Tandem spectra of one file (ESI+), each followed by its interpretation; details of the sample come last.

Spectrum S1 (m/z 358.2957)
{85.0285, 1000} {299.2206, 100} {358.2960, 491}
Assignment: Composition C20H40NO4+; not identified further. Class: Fatty Acyls. Confidence 1.00. tR 6.7 min.
Peak assignments: 358.2960: precursor | 299.2206: C17H31O4+ | 85.0285: C4H5O2+

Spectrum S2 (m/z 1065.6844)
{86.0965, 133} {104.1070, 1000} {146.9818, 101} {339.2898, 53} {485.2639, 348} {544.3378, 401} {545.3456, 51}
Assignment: Composition C52H104N2NaO14P2+; not identified further. Class: Glycerophospholipids. Confidence 0.99. tR 7.5 min.
Peak assignments: 146.9818: C2H5NaO4P+ | 104.1070: C5H14NO+ | 86.0965: C5H12N+

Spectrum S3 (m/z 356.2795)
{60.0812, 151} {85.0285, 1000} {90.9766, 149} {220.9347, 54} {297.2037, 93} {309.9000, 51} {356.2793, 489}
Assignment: Likely formula C20H37NO4 ([M+H]+, ion C20H38NO4+). Class: Fatty Acyls. Confidence 0.92. tR 6.5 min.
Peak assignments: 356.2793: precursor | 85.0285: C4H5O2+ | 60.0812: C3H10N+

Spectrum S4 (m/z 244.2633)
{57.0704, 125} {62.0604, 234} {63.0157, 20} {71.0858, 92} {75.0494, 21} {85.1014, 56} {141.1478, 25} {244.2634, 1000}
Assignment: Composition C15H34NO+; not identified further. Confidence 1.00. tR 6.4 min.
Peak assignments: 244.2634: precursor | 85.1014: C6H13+ | 71.0858: C5H11+ | 62.0604: C2H8NO+ | 57.0704: C4H9+

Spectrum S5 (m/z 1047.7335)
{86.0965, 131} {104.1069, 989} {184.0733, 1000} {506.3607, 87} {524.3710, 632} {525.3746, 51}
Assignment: Composition C52H109N2O14P2+; not identified further. Class: Glycerophospholipids. Confidence 0.99. tR 7.9 min.
Peak assignments: 184.0733: C5H15NO4P+ | 104.1069: C5H14NO+ | 86.0965: C5H12N+

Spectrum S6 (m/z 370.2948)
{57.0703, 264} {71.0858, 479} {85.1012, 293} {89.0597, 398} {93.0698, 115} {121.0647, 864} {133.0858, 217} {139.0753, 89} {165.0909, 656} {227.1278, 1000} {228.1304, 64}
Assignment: Likely formula C21H36O4 ([M+NH4]+, ion C21H40NO4+). Class: Phenol ethers. Confidence 0.97. tR 8.0 min.
Peak assignments: 227.1278: C12H19O4+ | 165.0909: C10H13O2+ | 139.0753: C8H11O2+ | 121.0647: C8H9O+ | 93.0698: C7H9+ | 85.1012: C6H13+ | 71.0858: C5H11+ | 57.0703: C4H9+
Possible structures for C21H36O4 [M+NH4]+ (probability): CCCCCCC(C)(C)c1ccc(OCCOCCOCCO)cc1 0.29 | not listed 0.71

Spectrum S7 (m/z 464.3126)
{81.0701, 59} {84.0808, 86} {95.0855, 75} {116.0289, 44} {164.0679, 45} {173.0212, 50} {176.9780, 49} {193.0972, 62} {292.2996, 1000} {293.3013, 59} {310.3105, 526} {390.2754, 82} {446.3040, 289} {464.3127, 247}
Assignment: Lipid LPE O-18:2 (C23H46NO6P, [M+H]+); chains and positions are not fixed. Confidence 0.93. tR 7.6 min.
Peak assignments: 464.3127: precursor | 446.3040: C23H45NO5P+ | 390.2754: C20H41NO4P+ | 310.3105: C20H40NO+ | 292.2996: C20H38N+ | 173.0212: C3H10O6P+ | 95.0855: C7H11+ | 84.0808: C5H10N+ | 81.0701: C6H9+

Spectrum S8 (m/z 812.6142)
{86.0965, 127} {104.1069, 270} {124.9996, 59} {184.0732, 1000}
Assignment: phosphatidylcholine; PC 38:3; C46H86NO8P; [M+H]+. Only the total of carbons and double bonds is known. tR 7.3 min.
Peak assignments: 184.0732: C5H15NO4P+ | 124.9996: C2H6O4P+ | 104.1069: C5H14NO+ | 86.0965: C5H12N+

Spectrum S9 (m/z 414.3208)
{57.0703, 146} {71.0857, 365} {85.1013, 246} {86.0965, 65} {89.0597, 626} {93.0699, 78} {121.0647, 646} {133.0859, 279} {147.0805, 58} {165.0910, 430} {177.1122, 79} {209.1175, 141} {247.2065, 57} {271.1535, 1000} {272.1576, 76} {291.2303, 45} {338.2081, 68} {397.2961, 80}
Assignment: Composition C23H44NO5+; not identified further. Confidence 1.00. tR 8.0 min.
Peak assignments: 397.2961: C23H41O5+ | 271.1535: C14H23O5+ | 209.1175: C12H17O3+ | 165.0910: C10H13O2+ | 147.0805: C10H11O+ | 121.0647: C8H9O+ | 93.0699: C7H9+ | 85.1013: C6H13+ | 71.0857: C5H11+ | 57.0703: C4H9+

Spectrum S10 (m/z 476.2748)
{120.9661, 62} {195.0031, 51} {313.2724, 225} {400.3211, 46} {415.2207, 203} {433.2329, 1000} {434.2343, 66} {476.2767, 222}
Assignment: [M+Na]+ of LPE 16:0, C21H44NO7P; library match, given at the level the spectrum supports. Belongs to lysophosphatidylethanolamine. tR 7.3 min.
Peak assignments: 476.2767: precursor | 433.2329: C19H39NaO7P+ | 415.2207: C19H37NaO6P+ | 313.2724: C19H37O3+ | 195.0031: C3H9NaO6P+

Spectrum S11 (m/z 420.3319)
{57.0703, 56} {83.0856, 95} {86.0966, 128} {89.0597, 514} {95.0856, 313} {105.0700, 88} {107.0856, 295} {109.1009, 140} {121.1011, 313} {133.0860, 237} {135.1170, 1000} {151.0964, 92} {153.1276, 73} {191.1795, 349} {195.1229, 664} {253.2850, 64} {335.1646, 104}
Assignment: Composition C22H46NO6+; not identified further. Confidence 0.97. tR 6.6 min.
Peak assignments: 195.1229: C8H19O5+ | 191.1795: C14H23+ | 153.1276: C10H17O+ | 151.0964: C6H15O4+ | 135.1170: C10H15+ | 121.1011: C9H13+ | 109.1009: C8H13+ | 107.0856: C8H11+ | 105.0700: C8H9+ | 95.0856: C7H11+ | 83.0856: C6H11+ | 57.0703: C4H9+

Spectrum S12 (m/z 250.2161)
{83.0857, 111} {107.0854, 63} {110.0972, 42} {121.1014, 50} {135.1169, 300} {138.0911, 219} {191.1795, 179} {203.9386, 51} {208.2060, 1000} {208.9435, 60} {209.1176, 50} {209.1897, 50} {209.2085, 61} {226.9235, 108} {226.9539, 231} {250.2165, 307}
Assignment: Composition C16H28NO+; not identified further. Confidence 0.93. tR 6.3 min.
Peak assignments: 250.2165: precursor | 209.1897: C14H25O+ | 208.2060: C14H26N+ | 191.1795: C14H23+ | 138.0911: C8H12NO+ | 135.1169: C10H15+ | 121.1014: C9H13+ | 110.0972: C7H12N+ | 107.0854: C8H11+ | 83.0857: C6H11+

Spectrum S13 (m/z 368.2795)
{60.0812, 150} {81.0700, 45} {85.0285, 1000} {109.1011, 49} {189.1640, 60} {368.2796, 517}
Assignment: Composition C21H38NO4+; not identified further. Class: Fatty Acyls. Confidence 1.00. tR 6.5 min.
Peak assignments: 368.2796: precursor | 189.1640: C14H21+ | 109.1011: C8H13+ | 85.0285: C4H5O2+ | 81.0700: C6H9+ | 60.0812: C3H10N+

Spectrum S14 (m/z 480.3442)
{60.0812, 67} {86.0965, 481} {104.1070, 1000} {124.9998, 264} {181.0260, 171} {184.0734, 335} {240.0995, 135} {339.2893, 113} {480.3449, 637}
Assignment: Likely formula C24H50NO6P ([M+H]+, ion C24H51NO6P+). Class: Glycerophospholipids. Confidence 0.96. tR 7.5 min.
Peak assignments: 480.3449: precursor | 339.2893: C21H39O3+ | 240.0995: C8H19NO5P+ | 184.0734: C5H15NO4P+ | 181.0260: C5H10O5P+ | 124.9998: C2H6O4P+ | 104.1070: C5H14NO+ | 86.0965: C5H12N+ | 60.0812: C3H10N+

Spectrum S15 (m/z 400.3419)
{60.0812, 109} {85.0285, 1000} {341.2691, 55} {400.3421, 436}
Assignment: Composition C23H46NO4+; not identified further. Class: Fatty Acyls. Confidence 1.00. tR 8.0 min.
Peak assignments: 400.3421: precursor | 341.2691: C20H37O4+ | 85.0285: C4H5O2+ | 60.0812: C3H10N+

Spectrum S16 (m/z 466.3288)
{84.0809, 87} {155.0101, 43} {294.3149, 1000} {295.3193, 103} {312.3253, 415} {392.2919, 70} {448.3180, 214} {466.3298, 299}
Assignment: Likely formula C23H48NO6P ([M+H]+, ion C23H49NO6P+). Class: Glycerophospholipids. Confidence 0.96. tR 8.1 min.
Peak assignments: 466.3298: precursor | 448.3180: C23H47NO5P+ | 392.2919: C20H43NO4P+ | 312.3253: C20H42NO+ | 294.3149: C20H40N+ | 155.0101: C3H8O5P+ | 84.0809: C5H10N+

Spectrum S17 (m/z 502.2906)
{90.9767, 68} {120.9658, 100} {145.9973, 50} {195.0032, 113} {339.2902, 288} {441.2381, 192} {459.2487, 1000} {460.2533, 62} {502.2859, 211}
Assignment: Lipid LPE 18:1 (C23H46NO7P, [M+Na]+), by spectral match. Belongs to lysophosphatidylethanolamine. tR 7.4 min.
Peak assignments: 502.2859: precursor | 459.2487: C21H41NaO7P+ | 441.2381: C21H39NaO6P+ | 339.2902: C21H39O3+ | 195.0032: C3H9NaO6P+ | 145.9973: C2H6NNaO3P+

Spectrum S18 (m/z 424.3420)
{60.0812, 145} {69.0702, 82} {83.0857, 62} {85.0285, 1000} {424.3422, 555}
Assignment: Composition C25H46NO4+; not identified further. Confidence 1.00. tR 7.7 min.
Peak assignments: 424.3422: precursor | 85.0285: C4H5O2+ | 83.0857: C6H11+ | 69.0702: C5H9+ | 60.0812: C3H10N+

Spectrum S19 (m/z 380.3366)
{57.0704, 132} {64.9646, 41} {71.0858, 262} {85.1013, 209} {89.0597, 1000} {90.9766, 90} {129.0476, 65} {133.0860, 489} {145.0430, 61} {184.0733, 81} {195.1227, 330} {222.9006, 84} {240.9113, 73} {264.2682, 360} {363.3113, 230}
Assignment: Composition C20H46NO5+; not identified further. Class: Organooxygen compounds. Confidence 0.98. tR 8.2 min.
Peak assignments: 363.3113: C20H43O5+ | 264.2682: C18H34N+ | 195.1227: C8H19O5+ | 85.1013: C6H13+ | 71.0858: C5H11+ | 57.0704: C4H9+

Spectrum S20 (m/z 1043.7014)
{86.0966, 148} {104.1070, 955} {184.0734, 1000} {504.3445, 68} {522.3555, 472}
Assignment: Composition C52H105N2O14P2+; not identified further. Confidence 0.99. tR 7.5 min.
Peak assignments: 504.3445: C26H51NO6P+ | 184.0734: C5H15NO4P+ | 104.1070: C5H14NO+ | 86.0966: C5H12N+

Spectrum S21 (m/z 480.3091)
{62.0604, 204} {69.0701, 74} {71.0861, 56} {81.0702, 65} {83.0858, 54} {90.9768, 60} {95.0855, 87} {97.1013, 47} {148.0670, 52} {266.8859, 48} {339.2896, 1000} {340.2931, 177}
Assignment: [M+H]+ of LPE 18:1, C23H46NO7P (rule-based lipid annotation). Double-bond position and branching are not determined. tR 7.4 min.
Peak assignments: 339.2896: C21H39O3+ | 97.1013: C7H13+ | 95.0855: C7H11+ | 83.0858: C6H11+ | 81.0702: C6H9+ | 71.0861: C5H11+ | 69.0701: C5H9+ | 62.0604: C2H8NO+

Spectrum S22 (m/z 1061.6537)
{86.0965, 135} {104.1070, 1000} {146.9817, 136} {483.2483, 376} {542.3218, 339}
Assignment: Composition C52H100N2NaO14P2+; not identified further. Class: Glycerophospholipids. Confidence 0.91. tR 7.1 min.
Peak assignments: 146.9817: C2H5NaO4P+ | 104.1070: C5H14NO+ | 86.0965: C5H12N+

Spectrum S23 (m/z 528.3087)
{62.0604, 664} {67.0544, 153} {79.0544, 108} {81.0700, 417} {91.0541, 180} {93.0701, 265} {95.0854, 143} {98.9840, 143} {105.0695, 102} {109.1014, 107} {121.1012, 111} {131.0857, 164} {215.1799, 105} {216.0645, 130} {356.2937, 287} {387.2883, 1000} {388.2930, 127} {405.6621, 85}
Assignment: Fragments are those of a lysophosphatidylethanolamine. Mass fits LPE 22:5, C27H46NO7P, as [M+H]+. tR 7.2 min.
Peak assignments: 387.2883: C25H39O3+ | 356.2937: C24H38NO+ | 216.0645: C12H10NO3+ | 215.1799: C16H23+ | 131.0857: C10H11+ | 121.1012: C9H13+ | 109.1014: C8H13+ | 105.0695: C8H9+ | 98.9840: H4O4P+ | 95.0854: C7H11+ | 93.0701: C7H9+ | 91.0541: C7H7+ | 81.0700: C6H9+ | 79.0544: C6H7+ | 67.0544: C5H7+ | 62.0604: C2H8NO+

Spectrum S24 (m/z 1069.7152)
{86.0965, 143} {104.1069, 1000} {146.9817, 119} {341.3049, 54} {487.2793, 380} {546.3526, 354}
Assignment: Composition C52H108N2NaO14P2+; not identified further. Class: Glycerophospholipids. Confidence 0.99. tR 7.9 min.
Peak assignments: 146.9817: C2H5NaO4P+ | 104.1069: C5H14NO+ | 86.0965: C5H12N+

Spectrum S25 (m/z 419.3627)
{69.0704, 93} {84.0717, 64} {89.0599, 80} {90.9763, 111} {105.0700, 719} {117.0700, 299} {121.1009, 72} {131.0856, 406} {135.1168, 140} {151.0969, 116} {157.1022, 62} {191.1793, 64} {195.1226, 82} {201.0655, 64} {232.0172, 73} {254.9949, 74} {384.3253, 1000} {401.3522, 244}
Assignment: Composition C26H47N2O2+; not identified further. Confidence 0.99. tR 6.7 min.
Peak assignments: 401.3522: C26H45N2O+ | 384.3253: C26H42NO+ | 191.1793: C14H23+ | 135.1168: C10H15+ | 131.0856: C10H11+ | 121.1009: C9H13+ | 117.0700: C9H9+ | 105.0700: C8H9+ | 69.0704: C5H9+

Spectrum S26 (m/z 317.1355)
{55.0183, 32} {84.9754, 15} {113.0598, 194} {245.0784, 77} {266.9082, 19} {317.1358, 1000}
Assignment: Composition C16H22NaO5+; not identified further. Confidence 0.95. tR 6.2 min.
Peak assignments: 317.1358: precursor | 245.0784: C12H14NaO4+ | 113.0598: C6H9O2+ | 55.0183: C3H3O+

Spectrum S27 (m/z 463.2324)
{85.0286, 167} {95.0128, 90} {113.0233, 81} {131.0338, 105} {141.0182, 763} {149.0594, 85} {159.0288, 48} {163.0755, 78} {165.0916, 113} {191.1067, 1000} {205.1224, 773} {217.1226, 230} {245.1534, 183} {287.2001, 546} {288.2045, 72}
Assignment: Composition C25H35O8+; not identified further. Confidence 0.98. tR 6.2 min.
Peak assignments: 287.2001: C19H27O2+ | 245.1534: C16H21O2+ | 217.1226: C14H17O2+ | 205.1224: C13H17O2+ | 191.1067: C12H15O2+ | 165.0916: C10H13O2+ | 163.0755: C10H11O2+ | 159.0288: C6H7O5+ | 149.0594: C9H9O2+ | 141.0182: C6H5O4+ | 131.0338: C5H7O4+ | 113.0233: C5H5O3+ | 95.0128: C5H3O2+ | 85.0286: C4H5O2+

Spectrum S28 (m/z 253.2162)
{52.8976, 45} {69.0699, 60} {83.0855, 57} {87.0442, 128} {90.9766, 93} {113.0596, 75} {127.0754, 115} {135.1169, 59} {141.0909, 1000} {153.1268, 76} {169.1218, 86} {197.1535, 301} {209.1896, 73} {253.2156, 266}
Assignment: Composition C16H29O2+; not identified further. Confidence 0.99. tR 6.5 min.
Peak assignments: 253.2156: precursor | 209.1896: C14H25O+ | 197.1535: C12H21O2+ | 169.1218: C10H17O2+ | 153.1268: C10H17O+ | 141.0909: C8H13O2+ | 135.1169: C10H15+ | 127.0754: C7H11O2+ | 113.0596: C6H9O2+ | 87.0442: C4H7O2+ | 83.0855: C6H11+ | 69.0699: C5H9+

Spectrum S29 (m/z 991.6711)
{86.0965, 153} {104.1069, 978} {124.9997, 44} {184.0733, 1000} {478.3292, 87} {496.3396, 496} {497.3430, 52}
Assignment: Composition C48H101N2O14P2+; not identified further. Class: Glycerophospholipids. Confidence 0.98. tR 7.3 min.
Peak assignments: 496.3396: C24H51NO7P+ | 478.3292: C24H49NO6P+ | 184.0733: C5H15NO4P+ | 124.9997: C2H6O4P+ | 104.1069: C5H14NO+ | 86.0965: C5H12N+

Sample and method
Sample origin: Homo sapiens
Mass spectrometer: Q Exactive
This injection: extract: 80% ethanol; material: serum (NIST SRM 1950); dose: dilution factor 5; method: Kinetex 1.7 um C18
Project: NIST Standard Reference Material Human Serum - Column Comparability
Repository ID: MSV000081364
